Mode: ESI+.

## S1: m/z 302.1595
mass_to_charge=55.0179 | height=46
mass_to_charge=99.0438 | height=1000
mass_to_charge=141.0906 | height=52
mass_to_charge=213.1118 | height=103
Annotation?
C14H24NO6+; most likely C14H20O6 as [M+NH4]+. No structure assigned. Confidence 0.97. RT 2661 s.
Annotated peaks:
213.1118: C11H17O4+ (loss of C3H7NO2)
141.0906: C8H13O2+
99.0438: C5H7O2+
55.0179: C3H3O+

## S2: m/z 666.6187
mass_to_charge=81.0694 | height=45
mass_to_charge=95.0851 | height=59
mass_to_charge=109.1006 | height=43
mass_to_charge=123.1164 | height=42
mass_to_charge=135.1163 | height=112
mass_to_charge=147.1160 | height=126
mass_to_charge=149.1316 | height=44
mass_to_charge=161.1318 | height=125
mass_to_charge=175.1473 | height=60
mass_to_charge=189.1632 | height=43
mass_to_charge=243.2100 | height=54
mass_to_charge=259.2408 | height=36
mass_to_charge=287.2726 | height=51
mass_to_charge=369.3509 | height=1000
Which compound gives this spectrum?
Level 3: CE 18:2 | C45H76O2 | [M+NH4]+. RT 2661 s.
Annotated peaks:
369.3509: C27H45+
287.2726: C21H35+
243.2100: C18H27+
189.1632: C14H21+
175.1473: C13H19+
161.1318: C12H17+
149.1316: C11H17+
147.1160: C11H15+
135.1163: C10H15+
123.1164: C9H15+
109.1006: C8H13+
95.0851: C7H11+
81.0694: C6H9+

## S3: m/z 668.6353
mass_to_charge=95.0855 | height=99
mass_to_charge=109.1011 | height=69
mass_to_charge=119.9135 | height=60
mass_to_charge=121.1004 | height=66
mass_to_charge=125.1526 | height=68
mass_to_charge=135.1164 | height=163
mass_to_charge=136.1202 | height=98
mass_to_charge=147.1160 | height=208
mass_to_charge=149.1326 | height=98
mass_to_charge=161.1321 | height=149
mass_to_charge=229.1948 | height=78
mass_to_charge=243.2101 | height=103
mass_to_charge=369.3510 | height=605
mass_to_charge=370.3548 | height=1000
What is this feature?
CE 18:1, C45H78O2, [M+NH4]+; cholesteryl ester by its class-specific fragments. RT 2662 s.
Annotated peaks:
369.3510: C27H45+
243.2101: C18H27+
229.1948: C17H25+
161.1321: C12H17+
149.1326: C11H17+
147.1160: C11H15+
135.1164: C10H15+
121.1004: C9H13+
109.1011: C8H13+
95.0855: C7H11+

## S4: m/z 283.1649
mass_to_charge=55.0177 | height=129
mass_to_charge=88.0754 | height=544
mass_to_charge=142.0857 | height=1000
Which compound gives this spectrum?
Tentative composition C14H23N2O4+. Confidence 0.74. RT 2662 s.
Annotated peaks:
142.0857: C7H12NO2+
88.0754: C4H10NO+
55.0177: C3H3O+

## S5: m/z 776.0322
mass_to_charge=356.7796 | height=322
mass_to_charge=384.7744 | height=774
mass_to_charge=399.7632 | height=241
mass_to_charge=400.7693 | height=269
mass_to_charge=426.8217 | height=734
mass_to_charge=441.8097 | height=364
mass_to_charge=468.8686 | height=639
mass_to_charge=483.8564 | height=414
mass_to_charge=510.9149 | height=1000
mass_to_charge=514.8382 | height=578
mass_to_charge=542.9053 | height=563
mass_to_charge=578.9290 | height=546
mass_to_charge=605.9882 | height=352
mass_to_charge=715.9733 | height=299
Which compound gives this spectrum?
No confident match or formula. RT 2663 s.

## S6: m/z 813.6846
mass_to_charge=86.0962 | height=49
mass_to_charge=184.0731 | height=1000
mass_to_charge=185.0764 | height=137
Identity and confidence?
Lipid: SM 42:2;O2 (C47H93N2O6P, [M+H]+). Sum composition; the individual chains are not resolved. RT 2663 s.
Annotated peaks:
184.0731: C5H15NO4P+
86.0962: C5H12N+

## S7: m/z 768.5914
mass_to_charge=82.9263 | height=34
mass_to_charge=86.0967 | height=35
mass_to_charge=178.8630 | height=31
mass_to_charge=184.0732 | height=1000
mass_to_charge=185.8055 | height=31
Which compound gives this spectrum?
ether phosphatidylcholine; PC O-36:4; C44H82NO7P; [M+H]+. RT 2667 s.
Annotated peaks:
184.0732: C5H15NO4P+

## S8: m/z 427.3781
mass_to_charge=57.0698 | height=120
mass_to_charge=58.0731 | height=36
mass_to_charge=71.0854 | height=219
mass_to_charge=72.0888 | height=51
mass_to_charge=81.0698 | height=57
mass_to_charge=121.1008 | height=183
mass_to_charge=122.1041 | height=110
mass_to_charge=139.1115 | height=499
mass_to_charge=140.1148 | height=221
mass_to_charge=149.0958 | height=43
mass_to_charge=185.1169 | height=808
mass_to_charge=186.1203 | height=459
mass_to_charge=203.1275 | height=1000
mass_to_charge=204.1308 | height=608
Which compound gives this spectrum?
C26H51O4+; most likely C26H50O4 as [M+H]+. No structure assigned. Likely class: Fatty Acyls. Confidence 0.99. RT 2668 s.
Annotated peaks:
203.1275: C10H19O4+
185.1169: C10H17O3+
149.0958: C10H13O+
139.1115: C9H15O+
121.1008: C9H13+
81.0698: C6H9+
71.0854: C5H11+
57.0698: C4H9+
Chance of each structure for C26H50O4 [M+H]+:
bis (2ethylhexyl) sebacate, CCCCC(CC)COC(=O)CCCCCCCCC(=O)OCC(CC)CCCC: 10%
Dioctyl sebacate, CCCCCCCCOC(=O)CCCCCCCCC(=O)OCCCCCCCC: 10%
bis(6-methylheptyl) decanedioate, CC(C)CCCCCOC(=O)CCCCCCCCC(=O)OCCCCCC(C)C: 3%
other: 77%

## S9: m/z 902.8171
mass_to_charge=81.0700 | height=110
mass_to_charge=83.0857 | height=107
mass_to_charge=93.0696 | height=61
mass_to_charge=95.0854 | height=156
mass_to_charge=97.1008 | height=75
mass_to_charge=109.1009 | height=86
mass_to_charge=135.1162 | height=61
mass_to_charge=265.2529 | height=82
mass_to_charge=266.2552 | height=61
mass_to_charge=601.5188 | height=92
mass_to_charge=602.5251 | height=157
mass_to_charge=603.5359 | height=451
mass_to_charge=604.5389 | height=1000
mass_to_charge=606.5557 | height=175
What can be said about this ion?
Lipid: TG 54:3 (C57H104O6, [M+NH4]+). RT 2669 s.
Annotated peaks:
604.5389: C39H72O4+•
602.5251: C39H70O4+•
601.5188: C39H69O4+
135.1162: C10H15+
109.1009: C8H13+
97.1008: C7H13+
95.0854: C7H11+
93.0696: C7H9+
83.0857: C6H11+
81.0700: C6H9+

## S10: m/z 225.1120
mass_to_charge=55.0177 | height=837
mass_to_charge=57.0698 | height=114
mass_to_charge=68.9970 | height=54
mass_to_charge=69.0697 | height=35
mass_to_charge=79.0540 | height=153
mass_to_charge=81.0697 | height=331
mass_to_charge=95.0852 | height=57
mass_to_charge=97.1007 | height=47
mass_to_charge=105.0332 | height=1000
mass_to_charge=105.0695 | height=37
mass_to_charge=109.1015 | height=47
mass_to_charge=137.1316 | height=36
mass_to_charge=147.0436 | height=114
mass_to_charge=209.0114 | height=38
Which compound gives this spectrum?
Ion formula C12H17O4+; adduct and structure open. Confidence 0.99. RT 2670 s.
Annotated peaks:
147.0436: C9H7O2+ (loss of C3H10O2)
109.1015: C8H13+
105.0332: C7H5O+
97.1007: C7H13+
95.0852: C7H11+
81.0697: C6H9+
79.0540: C6H7+
68.9970: C3HO2+
57.0698: C4H9+
55.0177: C3H3O+

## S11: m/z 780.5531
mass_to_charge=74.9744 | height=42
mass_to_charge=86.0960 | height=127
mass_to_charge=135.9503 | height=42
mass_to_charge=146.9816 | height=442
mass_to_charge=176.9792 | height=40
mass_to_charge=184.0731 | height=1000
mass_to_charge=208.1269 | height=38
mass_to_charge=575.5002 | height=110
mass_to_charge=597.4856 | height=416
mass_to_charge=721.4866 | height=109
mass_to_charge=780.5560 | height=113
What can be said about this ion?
Ion formula C42H80NNaO8P+; adduct and structure open. Likely class: Glycerophospholipids. Confidence 0.99. RT 2672 s.
Annotated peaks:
780.5560: C42H80NNaO8P+ precursor
146.9816: C2H5NaO4P+
86.0960: C5H12N+

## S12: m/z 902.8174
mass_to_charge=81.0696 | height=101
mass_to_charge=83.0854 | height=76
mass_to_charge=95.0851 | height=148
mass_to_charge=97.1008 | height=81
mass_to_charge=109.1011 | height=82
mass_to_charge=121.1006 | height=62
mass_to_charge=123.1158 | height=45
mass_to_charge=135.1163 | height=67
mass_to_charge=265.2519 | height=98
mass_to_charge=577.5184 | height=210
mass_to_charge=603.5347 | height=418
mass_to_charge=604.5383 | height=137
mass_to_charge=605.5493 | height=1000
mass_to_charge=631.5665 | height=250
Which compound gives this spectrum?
Lipid: TG 54:3 (C57H104O6, [M+NH4]+). RT 2672 s.
Annotated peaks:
631.5665: C41H75O4+
605.5493: C39H73O4+
603.5347: C39H71O4+
577.5184: C37H69O4+
265.2519: C18H33O+
135.1163: C10H15+
123.1158: C9H15+
121.1006: C9H13+
109.1011: C8H13+
97.1008: C7H13+
95.0851: C7H11+
83.0854: C6H11+
81.0696: C6H9+

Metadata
Sample origin: Homo sapiens
MS platform: Orbitrap Eclipse
Material: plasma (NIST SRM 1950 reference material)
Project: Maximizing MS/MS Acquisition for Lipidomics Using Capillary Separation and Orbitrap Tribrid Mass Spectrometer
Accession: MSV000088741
